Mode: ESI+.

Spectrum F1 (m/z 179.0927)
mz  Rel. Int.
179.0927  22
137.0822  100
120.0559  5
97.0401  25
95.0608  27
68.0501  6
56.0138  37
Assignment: Ion C8H11N4O+, likely [M+H]+ of C8H10N4O; structure open. Class: Azoles. Estimated probability 0.90. RT 709 s.
Peak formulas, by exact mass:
- m/z 179.0927 C8H11N4O+ precursor
- m/z 137.0822 C6H9N4+ (C2H2O lost)
- m/z 120.0559 C6H6N3+ (C2H5NO lost)
- m/z 97.0401 C4H5N2O+ (C4H6N2 lost)
- m/z 95.0608 C5H7N2+ (C3H4N2O lost)
- m/z 68.0501 C4H6N+ (C4H5N3O lost)
- m/z 56.0138 C2H2NO+ (C6H9N3 lost)
Possible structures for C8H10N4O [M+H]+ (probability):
- 5-methyl-3-[(4-methylpyrazol-1-yl)methyl]-1,2,4-oxadiazole, Cc1cnn(Cc2noc(C)n2)c1: 11%
- 5-methyl-3-[(5-methylpyrazol-1-yl)methyl]-1,2,4-oxadiazole, Cc1nc(Cn2nccc2C)no1: 5%
- 5-methyl-3-[(3-methylpyrazol-1-yl)methyl]-1,2,4-oxadiazole, Cc1ccn(Cc2noc(C)n2)n1: 4%
- not listed: 80%

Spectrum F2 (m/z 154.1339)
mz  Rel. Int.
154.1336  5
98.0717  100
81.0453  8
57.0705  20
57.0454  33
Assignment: Ion C8H16N3+, likely [M+H]+ of C8H15N3; structure open. Estimated probability 0.95. RT 691 s.
Peak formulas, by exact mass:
- m/z 154.1336 C8H16N3+ precursor
- m/z 98.0717 C4H8N3+ (C4H8 lost)
- m/z 81.0453 C4H5N2+ (C4H11N lost)
- m/z 57.0705 C4H9+ (C4H7N3 lost)
- m/z 57.0454 C2H5N2+ (C6H11N lost)

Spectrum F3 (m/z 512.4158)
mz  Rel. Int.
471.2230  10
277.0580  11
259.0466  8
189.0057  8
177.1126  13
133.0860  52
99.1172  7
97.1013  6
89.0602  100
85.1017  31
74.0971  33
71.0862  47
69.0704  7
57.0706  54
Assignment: Composition C26H58NO8+; not identified further. Class: Organooxygen compounds. Estimated probability 1.00. RT 614 s.
Peak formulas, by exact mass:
- m/z 177.1126 C8H17O4+
- m/z 133.0860 C6H13O3+
- m/z 99.1172 C7H15+
- m/z 97.1013 C7H13+
- m/z 89.0602 C4H9O2+
- m/z 85.1017 C6H13+
- m/z 71.0862 C5H11+
- m/z 69.0704 C5H9+
- m/z 57.0706 C4H9+

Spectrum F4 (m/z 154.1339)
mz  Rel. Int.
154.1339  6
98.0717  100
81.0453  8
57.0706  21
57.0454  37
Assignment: Ion C8H16N3+, likely [M+H]+ of C8H15N3; structure open. Estimated probability 0.95. RT 668 s.
Peak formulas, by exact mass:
- m/z 154.1339 C8H16N3+ precursor
- m/z 98.0717 C4H8N3+ (C4H8 lost)
- m/z 81.0453 C4H5N2+ (C4H11N lost)
- m/z 57.0706 C4H9+ (C4H7N3 lost)
- m/z 57.0454 C2H5N2+ (C6H11N lost)

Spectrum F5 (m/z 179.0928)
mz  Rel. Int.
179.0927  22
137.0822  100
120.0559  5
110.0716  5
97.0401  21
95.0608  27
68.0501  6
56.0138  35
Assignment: Ion C8H11N4O+, likely [M+H]+ of C8H10N4O; structure open. Class: Azoles. Estimated probability 0.90. RT 696 s.
Peak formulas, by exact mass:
- m/z 179.0927 C8H11N4O+ precursor
- m/z 137.0822 C6H9N4+ (C2H2O lost)
- m/z 120.0559 C6H6N3+ (C2H5NO lost)
- m/z 110.0716 C5H8N3+ (C3H3NO lost)
- m/z 97.0401 C4H5N2O+ (C4H6N2 lost)
- m/z 95.0608 C5H7N2+ (C3H4N2O lost)
- m/z 68.0501 C4H6N+ (C4H5N3O lost)
- m/z 56.0138 C2H2NO+ (C6H9N3 lost)
Possible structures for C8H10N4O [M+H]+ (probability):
- 5-methyl-3-[(4-methylpyrazol-1-yl)methyl]-1,2,4-oxadiazole, Cc1cnn(Cc2noc(C)n2)c1: 11%
- 5-methyl-3-[(5-methylpyrazol-1-yl)methyl]-1,2,4-oxadiazole, Cc1nc(Cn2nccc2C)no1: 5%
- 5-methyl-3-[(3-methylpyrazol-1-yl)methyl]-1,2,4-oxadiazole, Cc1ccn(Cc2noc(C)n2)n1: 4%
- not listed: 80%

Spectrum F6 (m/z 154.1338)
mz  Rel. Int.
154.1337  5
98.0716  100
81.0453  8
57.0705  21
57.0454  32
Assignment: Ion C8H16N3+, likely [M+H]+ of C8H15N3; structure open. Estimated probability 0.95. RT 680 s.
Peak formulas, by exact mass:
- m/z 154.1337 C8H16N3+ precursor
- m/z 98.0716 C4H8N3+ (C4H8 lost)
- m/z 81.0453 C4H5N2+ (C4H11N lost)
- m/z 57.0705 C4H9+ (C4H7N3 lost)
- m/z 57.0454 C2H5N2+ (C6H11N lost)

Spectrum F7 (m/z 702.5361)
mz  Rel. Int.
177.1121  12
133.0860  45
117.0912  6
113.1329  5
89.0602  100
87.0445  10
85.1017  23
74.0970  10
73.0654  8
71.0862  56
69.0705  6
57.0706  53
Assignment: Ion C35H76NO12+, likely [M+NH4]+ of C35H72O12; structure open. Class: Organooxygen compounds. Estimated probability 0.96. RT 618 s.
Peak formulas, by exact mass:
- m/z 177.1121 C8H17O4+
- m/z 133.0860 C6H13O3+
- m/z 117.0912 C6H13O2+
- m/z 113.1329 C8H17+
- m/z 89.0602 C4H9O2+
- m/z 87.0445 C4H7O2+
- m/z 85.1017 C6H13+
- m/z 73.0654 C4H9O+
- m/z 71.0862 C5H11+
- m/z 69.0705 C5H9+
- m/z 57.0706 C4H9+
Possible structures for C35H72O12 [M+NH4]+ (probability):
- CCCCCCCCCCCCCOCCOCCOCCOCCOCCOCCOCCOCCOCCOCCOCCO: 30%
- CC(C)CCCCCCCCCCOCCOCCOCCOCCOCCOCCOCCOCCOCCOCCOCCO: 8%
- not listed: 62%

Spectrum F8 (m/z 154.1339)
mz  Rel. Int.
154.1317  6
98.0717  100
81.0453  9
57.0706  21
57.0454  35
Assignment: Ion C8H16N3+, likely [M+H]+ of C8H15N3; structure open. Estimated probability 0.95. RT 685 s.
Peak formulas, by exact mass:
- m/z 98.0717 C4H8N3+ (C4H8 lost)
- m/z 81.0453 C4H5N2+ (C4H11N lost)
- m/z 57.0706 C4H9+ (C4H7N3 lost)
- m/z 57.0454 C2H5N2+ (C6H11N lost)

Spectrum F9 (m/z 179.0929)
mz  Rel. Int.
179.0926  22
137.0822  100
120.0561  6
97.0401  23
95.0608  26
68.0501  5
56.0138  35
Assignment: Ion C8H11N4O+, likely [M+H]+ of C8H10N4O; structure open. Class: Azoles. Estimated probability 0.90. RT 702 s.
Peak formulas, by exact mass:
- m/z 179.0926 C8H11N4O+ precursor
- m/z 137.0822 C6H9N4+ (C2H2O lost)
- m/z 120.0561 C6H6N3+ (C2H5NO lost)
- m/z 97.0401 C4H5N2O+ (C4H6N2 lost)
- m/z 95.0608 C5H7N2+ (C3H4N2O lost)
- m/z 68.0501 C4H6N+ (C4H5N3O lost)
- m/z 56.0138 C2H2NO+ (C6H9N3 lost)
Possible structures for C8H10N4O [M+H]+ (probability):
- 5-methyl-3-[(4-methylpyrazol-1-yl)methyl]-1,2,4-oxadiazole, Cc1cnn(Cc2noc(C)n2)c1: 11%
- 5-methyl-3-[(5-methylpyrazol-1-yl)methyl]-1,2,4-oxadiazole, Cc1nc(Cn2nccc2C)no1: 5%
- 5-methyl-3-[(3-methylpyrazol-1-yl)methyl]-1,2,4-oxadiazole, Cc1ccn(Cc2noc(C)n2)n1: 4%
- not listed: 80%

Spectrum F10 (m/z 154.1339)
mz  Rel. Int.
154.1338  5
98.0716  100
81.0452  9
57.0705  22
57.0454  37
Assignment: Ion C8H16N3+, likely [M+H]+ of C8H15N3; structure open. Estimated probability 0.95. RT 697 s.
Peak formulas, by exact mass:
- m/z 154.1338 C8H16N3+ precursor
- m/z 98.0716 C4H8N3+ (C4H8 lost)
- m/z 81.0452 C4H5N2+ (C4H11N lost)
- m/z 57.0705 C4H9+ (C4H7N3 lost)
- m/z 57.0454 C2H5N2+ (C6H11N lost)

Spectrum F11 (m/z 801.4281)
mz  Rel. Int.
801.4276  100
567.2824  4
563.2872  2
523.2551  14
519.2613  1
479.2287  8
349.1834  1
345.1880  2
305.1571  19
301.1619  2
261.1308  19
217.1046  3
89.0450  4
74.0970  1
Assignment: Unassigned. RT 639 s.

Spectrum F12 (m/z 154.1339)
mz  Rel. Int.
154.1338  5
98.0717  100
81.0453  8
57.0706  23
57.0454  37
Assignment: Ion C8H16N3+, likely [M+H]+ of C8H15N3; structure open. Estimated probability 0.95. RT 657 s.
Peak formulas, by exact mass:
- m/z 154.1338 C8H16N3+ precursor
- m/z 98.0717 C4H8N3+ (C4H8 lost)
- m/z 81.0453 C4H5N2+ (C4H11N lost)
- m/z 57.0706 C4H9+ (C4H7N3 lost)
- m/z 57.0454 C2H5N2+ (C6H11N lost)

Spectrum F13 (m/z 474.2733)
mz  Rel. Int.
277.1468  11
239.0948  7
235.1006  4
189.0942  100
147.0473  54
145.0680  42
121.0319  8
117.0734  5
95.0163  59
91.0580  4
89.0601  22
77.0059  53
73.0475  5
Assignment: No annotation. RT 632 s.

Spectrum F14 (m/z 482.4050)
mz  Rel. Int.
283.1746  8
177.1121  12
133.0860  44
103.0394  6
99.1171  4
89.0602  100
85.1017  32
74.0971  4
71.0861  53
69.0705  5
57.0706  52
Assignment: Ion C25H56NO7+, likely [M+NH4]+ of C25H52O7; structure open. Class: Organooxygen compounds. Estimated probability 0.99. RT 628 s.
Peak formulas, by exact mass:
- m/z 103.0394 C4H7O3+
- m/z 99.1171 C7H15+
- m/z 85.1017 C6H13+
- m/z 71.0861 C5H11+
- m/z 69.0705 C5H9+
- m/z 57.0706 C4H9+
Possible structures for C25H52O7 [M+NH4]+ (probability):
- CCCCCCCCCCCCCOCCOCCOCCOCCOCCOCCO: 30%
- CC(C)CCCCCCCCCCOCCOCCOCCOCCOCCOCCO: 11%
- not listed: 59%

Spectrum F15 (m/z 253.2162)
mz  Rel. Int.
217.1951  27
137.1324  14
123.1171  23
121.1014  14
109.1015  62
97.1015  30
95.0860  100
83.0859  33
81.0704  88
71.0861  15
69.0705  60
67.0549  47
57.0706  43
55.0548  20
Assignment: Composition C16H29O2+; not identified further. Class: Fatty Acyls. Estimated probability 1.00. RT 612 s.
Peak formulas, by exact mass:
- m/z 217.1951 C16H25+ (2 H2O lost)
- m/z 137.1324 C10H17+ (C6H12O2 lost)
- m/z 123.1171 C9H15+ (C7H14O2 lost)
- m/z 121.1014 C9H13+ (C7H16O2 lost)
- m/z 109.1015 C8H13+ (C8H16O2 lost)
- m/z 97.1015 C7H13+ (C9H16O2 lost)
- m/z 95.0860 C7H11+ (C9H18O2 lost)
- m/z 83.0859 C6H11+ (C10H18O2 lost)
- m/z 81.0704 C6H9+ (C10H20O2 lost)
- m/z 71.0861 C5H11+ (C11H18O2 lost)
- m/z 69.0705 C5H9+ (C11H20O2 lost)
- m/z 67.0549 C5H7+ (C11H22O2 lost)
- m/z 57.0706 C4H9+ (C12H20O2 lost)
- m/z 55.0548 C4H7+ (C12H22O2 lost)

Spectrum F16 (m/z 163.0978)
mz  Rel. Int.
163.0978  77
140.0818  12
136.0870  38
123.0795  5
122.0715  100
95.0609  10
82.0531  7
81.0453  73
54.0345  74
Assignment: Composition C8H11N4+; not identified further. Estimated probability 1.00. RT 699 s.
Peak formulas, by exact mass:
- m/z 163.0978 C8H11N4+ precursor
- m/z 136.0870 C7H10N3+ (HCN lost)
- m/z 122.0715 C6H8N3+ (C2H3N lost)
- m/z 95.0609 C5H7N2+ (C3H4N2 lost)
- m/z 81.0453 C4H5N2+ (C4H6N2 lost)
- m/z 54.0345 C3H4N+ (C5H7N3 lost)

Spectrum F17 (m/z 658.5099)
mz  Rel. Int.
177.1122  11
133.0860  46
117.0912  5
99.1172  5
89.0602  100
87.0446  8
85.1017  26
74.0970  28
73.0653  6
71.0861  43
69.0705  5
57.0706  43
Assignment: Composition C33H72NO11+; not identified further. Class: Organooxygen compounds. Estimated probability 1.00. RT 626 s.
Peak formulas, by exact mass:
- m/z 177.1122 C8H17O4+
- m/z 133.0860 C6H13O3+
- m/z 117.0912 C6H13O2+
- m/z 99.1172 C7H15+
- m/z 89.0602 C4H9O2+
- m/z 87.0446 C4H7O2+
- m/z 85.1017 C6H13+
- m/z 73.0653 C4H9O+
- m/z 71.0861 C5H11+
- m/z 69.0705 C5H9+
- m/z 57.0706 C4H9+

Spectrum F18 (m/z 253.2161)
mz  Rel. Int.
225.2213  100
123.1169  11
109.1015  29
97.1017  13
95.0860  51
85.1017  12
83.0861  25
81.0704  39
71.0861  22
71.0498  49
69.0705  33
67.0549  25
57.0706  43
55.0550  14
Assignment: Composition C16H29O2+; not identified further. Class: Fatty Acyls. Estimated probability 1.00. RT 621 s.
Peak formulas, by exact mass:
- m/z 225.2213 C15H29O+ (CO lost)
- m/z 123.1169 C9H15+ (C7H14O2 lost)
- m/z 109.1015 C8H13+ (C8H16O2 lost)
- m/z 97.1017 C7H13+ (C9H16O2 lost)
- m/z 95.0860 C7H11+ (C9H18O2 lost)
- m/z 85.1017 C6H13+ (C10H16O2 lost)
- m/z 83.0861 C6H11+ (C10H18O2 lost)
- m/z 81.0704 C6H9+ (C10H20O2 lost)
- m/z 71.0861 C5H11+ (C11H18O2 lost)
- m/z 71.0498 C4H7O+ (C12H22O lost)
- m/z 69.0705 C5H9+ (C11H20O2 lost)
- m/z 67.0549 C5H7+ (C11H22O2 lost)
- m/z 57.0706 C4H9+ (C12H20O2 lost)
- m/z 55.0550 C4H7+ (C12H22O2 lost)

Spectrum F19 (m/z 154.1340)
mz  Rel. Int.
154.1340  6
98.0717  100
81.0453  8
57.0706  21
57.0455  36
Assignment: Ion C8H16N3+, likely [M+H]+ of C8H15N3; structure open. Estimated probability 0.95. RT 702 s.
Peak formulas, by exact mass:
- m/z 154.1340 C8H16N3+ precursor
- m/z 98.0717 C4H8N3+ (C4H8 lost)
- m/z 81.0453 C4H5N2+ (C4H11N lost)
- m/z 57.0706 C4H9+ (C4H7N3 lost)
- m/z 57.0455 C2H5N2+ (C6H11N lost)

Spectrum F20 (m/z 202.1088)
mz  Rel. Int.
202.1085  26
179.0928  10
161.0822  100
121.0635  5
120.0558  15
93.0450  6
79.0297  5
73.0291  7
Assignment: Composition C10H12N5+; not identified further. Estimated probability 0.99. RT 697 s.
Peak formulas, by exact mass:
- m/z 202.1085 C10H12N5+ precursor
- m/z 161.0822 C8H9N4+ (C2H3N lost)
- m/z 120.0558 C6H6N3+ (C4H6N2 lost)
- m/z 93.0450 C5H5N2+ (C5H7N3 lost)
- m/z 79.0297 C4H3N2+ (C6H9N3 lost)

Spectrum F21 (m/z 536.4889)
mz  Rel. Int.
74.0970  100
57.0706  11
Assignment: Not annotated. RT 675 s.

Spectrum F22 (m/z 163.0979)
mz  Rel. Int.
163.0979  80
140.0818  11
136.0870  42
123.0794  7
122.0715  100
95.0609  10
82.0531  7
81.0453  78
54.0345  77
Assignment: Composition C8H11N4+; not identified further. Estimated probability 1.00. RT 705 s.
Peak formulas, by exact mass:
- m/z 163.0979 C8H11N4+ precursor
- m/z 136.0870 C7H10N3+ (HCN lost)
- m/z 122.0715 C6H8N3+ (C2H3N lost)
- m/z 95.0609 C5H7N2+ (C3H4N2 lost)
- m/z 81.0453 C4H5N2+ (C4H6N2 lost)
- m/z 54.0345 C3H4N+ (C5H7N3 lost)

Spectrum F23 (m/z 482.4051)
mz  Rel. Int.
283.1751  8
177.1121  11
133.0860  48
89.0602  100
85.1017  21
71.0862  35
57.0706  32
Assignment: Ion C25H56NO7+, likely [M+NH4]+ of C25H52O7; structure open. Class: Organooxygen compounds. Estimated probability 0.99. RT 636 s.
Peak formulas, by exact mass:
- m/z 283.1751 C12H27O7+ (C13H29N lost)
- m/z 85.1017 C6H13+
- m/z 71.0862 C5H11+
- m/z 57.0706 C4H9+
Possible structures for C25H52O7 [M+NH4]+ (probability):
- CCCCCCCCCCCCCOCCOCCOCCOCCOCCOCCO: 30%
- CC(C)CCCCCCCCCCOCCOCCOCCOCCOCCOCCO: 11%
- not listed: 59%

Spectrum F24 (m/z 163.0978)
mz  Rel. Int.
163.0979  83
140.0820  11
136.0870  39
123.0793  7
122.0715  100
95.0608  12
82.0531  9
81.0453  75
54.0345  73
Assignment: Composition C8H11N4+; not identified further. Estimated probability 1.00. RT 693 s.
Peak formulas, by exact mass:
- m/z 163.0979 C8H11N4+ precursor
- m/z 136.0870 C7H10N3+ (HCN lost)
- m/z 122.0715 C6H8N3+ (C2H3N lost)
- m/z 95.0608 C5H7N2+ (C3H4N2 lost)
- m/z 81.0453 C4H5N2+ (C4H6N2 lost)
- m/z 54.0345 C3H4N+ (C5H7N3 lost)

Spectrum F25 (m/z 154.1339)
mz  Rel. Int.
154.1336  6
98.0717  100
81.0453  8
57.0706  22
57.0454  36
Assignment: Ion C8H16N3+, likely [M+H]+ of C8H15N3; structure open. Estimated probability 0.95. RT 662 s.
Peak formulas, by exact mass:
- m/z 154.1336 C8H16N3+ precursor
- m/z 98.0717 C4H8N3+ (C4H8 lost)
- m/z 81.0453 C4H5N2+ (C4H11N lost)
- m/z 57.0706 C4H9+ (C4H7N3 lost)
- m/z 57.0454 C2H5N2+ (C6H11N lost)

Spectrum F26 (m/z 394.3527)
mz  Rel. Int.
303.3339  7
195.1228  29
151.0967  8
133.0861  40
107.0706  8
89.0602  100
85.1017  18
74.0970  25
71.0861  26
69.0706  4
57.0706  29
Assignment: Composition C21H48NO5+; not identified further. Class: Organooxygen compounds. Estimated probability 0.99. RT 646 s.
Peak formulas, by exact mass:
- m/z 195.1228 C8H19O5+ (C13H29N lost)
- m/z 151.0967 C6H15O4+
- m/z 107.0706 C4H11O3+
- m/z 85.1017 C6H13+
- m/z 71.0861 C5H11+
- m/z 69.0706 C5H9+
- m/z 57.0706 C4H9+

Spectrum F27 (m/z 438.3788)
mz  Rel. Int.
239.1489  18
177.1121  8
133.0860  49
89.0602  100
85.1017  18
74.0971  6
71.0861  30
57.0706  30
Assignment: Ion C23H52NO6+, likely [M+NH4]+ of C23H48O6; structure open. Class: Organooxygen compounds. Estimated probability 0.99. RT 637 s.
Peak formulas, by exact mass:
- m/z 239.1489 C10H23O6+ (C13H29N lost)
- m/z 85.1017 C6H13+
- m/z 71.0861 C5H11+
- m/z 57.0706 C4H9+
Possible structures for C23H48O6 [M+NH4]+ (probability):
- 2-[2-[2-[2-(2-tridecoxyethoxy)ethoxy]ethoxy]ethoxy]ethanol, CCCCCCCCCCCCCOCCOCCOCCOCCOCCO: 30%
- not listed: 70%

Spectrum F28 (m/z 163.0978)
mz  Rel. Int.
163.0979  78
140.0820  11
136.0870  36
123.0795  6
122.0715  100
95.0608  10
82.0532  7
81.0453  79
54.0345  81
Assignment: Composition C8H11N4+; not identified further. Estimated probability 1.00. RT 669 s.
Peak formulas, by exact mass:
- m/z 163.0979 C8H11N4+ precursor
- m/z 136.0870 C7H10N3+ (HCN lost)
- m/z 122.0715 C6H8N3+ (C2H3N lost)
- m/z 95.0608 C5H7N2+ (C3H4N2 lost)
- m/z 81.0453 C4H5N2+ (C4H6N2 lost)
- m/z 54.0345 C3H4N+ (C5H7N3 lost)

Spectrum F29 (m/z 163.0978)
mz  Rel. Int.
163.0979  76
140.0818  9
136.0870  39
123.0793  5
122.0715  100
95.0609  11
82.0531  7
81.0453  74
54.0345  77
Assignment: Composition C8H11N4+; not identified further. Estimated probability 1.00. RT 710 s.
Peak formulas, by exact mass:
- m/z 163.0979 C8H11N4+ precursor
- m/z 136.0870 C7H10N3+ (HCN lost)
- m/z 122.0715 C6H8N3+ (C2H3N lost)
- m/z 95.0609 C5H7N2+ (C3H4N2 lost)
- m/z 81.0453 C4H5N2+ (C4H6N2 lost)
- m/z 54.0345 C3H4N+ (C5H7N3 lost)

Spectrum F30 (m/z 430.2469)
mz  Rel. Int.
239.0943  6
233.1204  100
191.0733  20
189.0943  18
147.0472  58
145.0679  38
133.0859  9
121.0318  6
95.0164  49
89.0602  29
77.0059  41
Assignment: Unknown. RT 633 s.

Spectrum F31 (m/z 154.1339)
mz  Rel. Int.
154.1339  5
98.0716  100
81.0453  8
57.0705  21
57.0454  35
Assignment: Ion C8H16N3+, likely [M+H]+ of C8H15N3; structure open. Estimated probability 0.95. RT 708 s.
Peak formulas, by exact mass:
- m/z 154.1339 C8H16N3+ precursor
- m/z 98.0716 C4H8N3+ (C4H8 lost)
- m/z 81.0453 C4H5N2+ (C4H11N lost)
- m/z 57.0705 C4H9+ (C4H7N3 lost)
- m/z 57.0454 C2H5N2+ (C6H11N lost)

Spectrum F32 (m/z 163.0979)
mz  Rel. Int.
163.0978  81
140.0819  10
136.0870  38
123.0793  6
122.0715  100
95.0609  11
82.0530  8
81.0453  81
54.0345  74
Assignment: Composition C8H11N4+; not identified further. Estimated probability 1.00. RT 676 s.
Peak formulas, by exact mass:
- m/z 163.0978 C8H11N4+ precursor
- m/z 136.0870 C7H10N3+ (HCN lost)
- m/z 122.0715 C6H8N3+ (C2H3N lost)
- m/z 95.0609 C5H7N2+ (C3H4N2 lost)
- m/z 81.0453 C4H5N2+ (C4H6N2 lost)
- m/z 54.0345 C3H4N+ (C5H7N3 lost)

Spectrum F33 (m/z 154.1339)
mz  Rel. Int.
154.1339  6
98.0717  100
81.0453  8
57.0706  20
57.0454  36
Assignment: Ion C8H16N3+, likely [M+H]+ of C8H15N3; structure open. Estimated probability 0.95. RT 714 s.
Peak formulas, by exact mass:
- m/z 154.1339 C8H16N3+ precursor
- m/z 98.0717 C4H8N3+ (C4H8 lost)
- m/z 81.0453 C4H5N2+ (C4H11N lost)
- m/z 57.0706 C4H9+ (C4H7N3 lost)
- m/z 57.0454 C2H5N2+ (C6H11N lost)

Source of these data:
Mass spectrometer: Q Exactive HF
Study design: Exo-metabolomics of culture supernatant from iron oxidizing bacteria, compared with medium blanks. Supernatants were solid phase extracted and analysed by untargeted LC-MS/MS.
Preparation in this study: Culture supernatant extracted by solid phase extraction (PPL); untargeted LC-MS/MS on Q Exactive HF.
Extract: solid phase extraction (PPL)
Run type: medium control
Dataset: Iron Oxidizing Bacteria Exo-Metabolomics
